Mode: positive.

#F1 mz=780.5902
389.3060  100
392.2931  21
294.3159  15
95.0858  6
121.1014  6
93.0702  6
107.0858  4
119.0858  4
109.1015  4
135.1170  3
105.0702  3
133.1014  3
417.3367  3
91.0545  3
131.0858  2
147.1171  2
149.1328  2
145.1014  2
Ion formula C45H83NO7P+; adduct and structure open. Class: Glycerophospholipids. (p = 1.00). Elutes at 60.2 min.
Fragment ions: 93.0702 = C7H9+; 95.0858 = C7H11+; 107.0858 = C8H11+; 121.1014 = C9H13+; 294.3159 = C20H40N+; 389.3060 = C25H41O3+; 392.2931 = C20H43NO4P+

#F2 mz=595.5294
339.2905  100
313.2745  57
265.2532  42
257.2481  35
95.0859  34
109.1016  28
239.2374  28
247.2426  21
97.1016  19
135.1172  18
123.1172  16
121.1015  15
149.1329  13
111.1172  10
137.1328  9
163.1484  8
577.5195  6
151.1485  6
Likely formula C37H70O5 ([M+H]+, ion C37H71O5+). Class: Glycerolipids. (p = 1.00). Elutes at 60.2 min.
Fragment ions: 95.0859 = C7H11+; 97.1016 = C7H13+; 109.1016 = C8H13+; 111.1172 = C8H15+; 121.1015 = C9H13+; 123.1172 = C9H15+; 135.1172 = C10H15+; 137.1328 = C10H17+; 149.1329 = C11H17+; 151.1485 = C11H19+; 163.1484 = C12H19+; 239.2374 = C16H31O+; 247.2426 = C18H31+; 257.2481 = C16H33O2+; 265.2532 = C18H33O+; 313.2745 = C19H37O3+; 339.2905 = C21H39O3+; 577.5195 = C37H69O4+

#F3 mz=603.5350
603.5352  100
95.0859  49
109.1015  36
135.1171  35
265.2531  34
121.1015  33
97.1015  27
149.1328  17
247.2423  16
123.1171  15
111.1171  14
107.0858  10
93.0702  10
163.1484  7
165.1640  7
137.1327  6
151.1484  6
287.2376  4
Ion formula C39H71O4+; adduct and structure open. Class: Glycerolipids. (p = 1.00). Elutes at 60.4 min.
Fragment ions: 93.0702 = C7H9+; 95.0859 = C7H11+; 97.1015 = C7H13+; 107.0858 = C8H11+; 109.1015 = C8H13+; 111.1171 = C8H15+; 121.1015 = C9H13+; 123.1171 = C9H15+; 135.1171 = C10H15+; 137.1327 = C10H17+; 149.1328 = C11H17+; 151.1484 = C11H19+; 163.1484 = C12H19+; 165.1640 = C12H21+; 247.2423 = C18H31+; 265.2531 = C18H33O+; 287.2376 = C20H31O+; 603.5352 = precursor

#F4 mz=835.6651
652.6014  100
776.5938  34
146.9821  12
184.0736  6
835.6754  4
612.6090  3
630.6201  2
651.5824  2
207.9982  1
[M+Na]+ of SM 42:2;O2, C47H93N2O6P. (p = 0.94). Elutes at 61.3 min.
Fragment ions: 146.9821 = C2H5NaO4P+; 776.5938 = C44H84NNaO6P+; 835.6754 = precursor

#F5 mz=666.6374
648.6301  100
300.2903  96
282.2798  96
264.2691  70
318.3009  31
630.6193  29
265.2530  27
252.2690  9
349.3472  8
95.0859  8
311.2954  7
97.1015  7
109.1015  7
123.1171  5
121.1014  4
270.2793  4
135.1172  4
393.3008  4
Likely formula C42H83NO4 ([M+H]+, ion C42H84NO4+). Class: Sphingolipids. (p = 1.00). Elutes at 61.8 min.
Fragment ions: 95.0859 = C7H11+; 97.1015 = C7H13+; 109.1015 = C8H13+; 121.1014 = C9H13+; 123.1171 = C9H15+; 252.2690 = C17H34N+; 264.2691 = C18H34N+; 265.2530 = C18H33O+; 270.2793 = C17H36NO+; 282.2798 = C18H36NO+; 300.2903 = C18H38NO2+; 311.2954 = C20H39O2+; 318.3009 = C18H40NO3+; 349.3472 = C24H45O+; 630.6193 = C42H80NO2+; 648.6301 = C42H82NO3+

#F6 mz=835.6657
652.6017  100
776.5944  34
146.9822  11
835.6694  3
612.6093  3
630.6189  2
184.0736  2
[M+Na]+ of SM 42:2;O2, C47H93N2O6P. (p = 0.95). Elutes at 62.3 min.
Fragment ions: 146.9822 = C2H5NaO4P+; 776.5944 = C44H84NNaO6P+; 835.6694 = precursor

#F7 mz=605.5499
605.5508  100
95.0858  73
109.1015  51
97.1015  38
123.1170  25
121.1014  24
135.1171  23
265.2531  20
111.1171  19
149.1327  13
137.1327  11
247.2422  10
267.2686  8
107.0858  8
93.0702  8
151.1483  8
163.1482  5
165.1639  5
Likely formula C39H74O5 ([M+H-H2O]+, ion C39H73O4+). Class: Glycerolipids. (p = 0.95). Elutes at 62.6 min.
Fragment ions: 93.0702 = C7H9+; 95.0858 = C7H11+; 97.1015 = C7H13+; 107.0858 = C8H11+; 109.1015 = C8H13+; 111.1171 = C8H15+; 121.1014 = C9H13+; 123.1170 = C9H15+; 135.1171 = C10H15+; 137.1327 = C10H17+; 149.1327 = C11H17+; 151.1483 = C11H19+; 163.1482 = C12H19+; 165.1639 = C12H21+; 247.2422 = C18H31+; 265.2531 = C18H33O+; 267.2686 = C18H35O+; 605.5508 = precursor

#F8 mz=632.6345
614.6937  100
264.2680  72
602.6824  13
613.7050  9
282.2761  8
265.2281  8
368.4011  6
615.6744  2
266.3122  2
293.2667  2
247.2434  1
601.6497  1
ceramide; Cer 18:1;O2/24:0; C42H83NO3; [M+H-H2O]+. Elutes at 62.8 min.
Fragment ions: 264.2680 = C18H34N+

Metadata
Organism or sample type: Mus musculus
Mass spectrometer: LTQ Orbitrap Velos Pro
Preparation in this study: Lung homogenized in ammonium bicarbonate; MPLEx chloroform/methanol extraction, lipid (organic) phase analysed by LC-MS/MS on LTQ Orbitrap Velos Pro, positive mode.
Run details: method: lipidomics LC-MS/MS positive mode, LTQ Orbitrap Velos Pro; time: 2 days; material: lung
Study: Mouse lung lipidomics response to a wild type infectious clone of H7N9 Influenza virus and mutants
Tags: omics, lipidomics, H7N9
Accession: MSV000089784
